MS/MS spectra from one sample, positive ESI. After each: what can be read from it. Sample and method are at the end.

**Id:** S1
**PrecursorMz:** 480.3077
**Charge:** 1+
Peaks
340.2905: 375
339.2876: 1000 (C21H39O3+)
308.2889: 130
230.1579: 149
165.1693: 144
140.0654: 136
133.0989: 132
121.1016: 220 (C9H13+)
97.1010: 153 (C7H13+)
95.0823: 128
Call: Composition C23H47NO7P+; not identified further. It comes off at 6.8 min.

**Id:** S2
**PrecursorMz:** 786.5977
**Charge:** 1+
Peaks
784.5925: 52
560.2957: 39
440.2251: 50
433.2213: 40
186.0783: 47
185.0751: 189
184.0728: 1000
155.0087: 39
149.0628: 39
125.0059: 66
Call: PC 36:2, C44H84NO8P, [M+H]+; phosphatidylcholine by its class-specific fragments. Sum composition; the individual chains are not resolved. It comes off at 7.2 min.

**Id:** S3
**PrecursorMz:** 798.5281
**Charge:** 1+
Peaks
798.5233: 56 (precursor)
781.4877: 51
780.5224: 125
675.1989: 50
528.3727: 48
504.3331: 64 (C29H46NO6+)
423.2667: 61
184.0735: 1000
125.0038: 81
85.1053: 53
Call: Composition C43H77NO10P+; not identified further. It comes off at 8.8 min.

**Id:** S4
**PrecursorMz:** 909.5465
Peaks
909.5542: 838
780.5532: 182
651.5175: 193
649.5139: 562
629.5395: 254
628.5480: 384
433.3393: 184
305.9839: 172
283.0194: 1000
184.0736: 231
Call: Unassigned. It comes off at 9.2 min.

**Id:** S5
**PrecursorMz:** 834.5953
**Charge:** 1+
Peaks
834.5913: 75 (precursor)
832.5835: 138
780.5227: 41
692.5122: 48
576.4562: 41 (C35H63NO3P+)
538.4781: 40
537.3943: 66
185.0739: 59
184.0731: 1000
133.0854: 39
Call: Fragments are those of a phosphatidylcholine. Mass fits PC 40:6, C48H84NO8P, as [M+H]+. Sum composition; the individual chains are not resolved. It comes off at 9.5 min.

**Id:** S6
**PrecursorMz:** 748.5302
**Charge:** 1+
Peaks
748.5274: 1000 (precursor)
690.5266: 140
688.5120: 186
636.4095: 221
605.5555: 149 (C42H71NO+•)
553.3939: 169
442.2759: 181
303.1443: 113
184.0742: 236
117.9054: 115
Call: Level 4: C43H75NO7P+. It comes off at 11.2 min.

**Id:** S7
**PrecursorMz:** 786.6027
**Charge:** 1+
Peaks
782.5701: 83
647.5010: 86 (C36H72O7P+)
621.4307: 109
600.5079: 123 (C35H71NO4P+)
514.2690: 86
411.1972: 88
353.1244: 83
300.9859: 121
184.0735: 1000
86.0975: 202
Call: PC 36:2, C44H84NO8P, [M+H]+; phosphatidylcholine by its class-specific fragments. Only the total of carbons and double bonds is known. It comes off at 12.4 min.

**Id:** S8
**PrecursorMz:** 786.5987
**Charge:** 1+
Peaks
786.6002: 169 (precursor)
653.3325: 79
603.5401: 79
581.4959: 82
416.9988: 95
276.8436: 87
229.1444: 84 (C12H21O4+)
186.0820: 99
184.0757: 1000
87.0440: 86 (C4H7O2+)
Call: Composition C44H85NO8P+; not identified further. It comes off at 12.4 min.

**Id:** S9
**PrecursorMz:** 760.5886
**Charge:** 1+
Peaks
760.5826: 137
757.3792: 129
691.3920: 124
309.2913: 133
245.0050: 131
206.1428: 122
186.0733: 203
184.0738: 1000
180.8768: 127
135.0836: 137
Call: PC 34:1, C42H82NO8P, [M+H]+; phosphatidylcholine by its class-specific fragments. Sum composition; the individual chains are not resolved. It comes off at 12.6 min.

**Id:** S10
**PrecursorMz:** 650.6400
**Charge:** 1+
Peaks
594.3810: 147
343.2164: 180
333.2328: 154
282.2794: 210 (C18H36NO+)
265.2711: 234
264.2678: 1000 (C18H34N+)
242.9613: 142
208.8855: 163
151.0793: 142
148.8519: 173
Call: Cer 18:1;O2/24:0, C42H83NO3, [M+H]+; ceramide by its class-specific fragments. It comes off at 13.1 min.

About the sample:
Sample origin: Mus musculus
Acquired on: maXis
Health: healthy
Method: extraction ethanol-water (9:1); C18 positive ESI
Genotype: specific pathogen free
Sex: female
Extract: ethanol-water (9:1)
Title: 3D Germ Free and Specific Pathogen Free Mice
Tags: mouse
Repository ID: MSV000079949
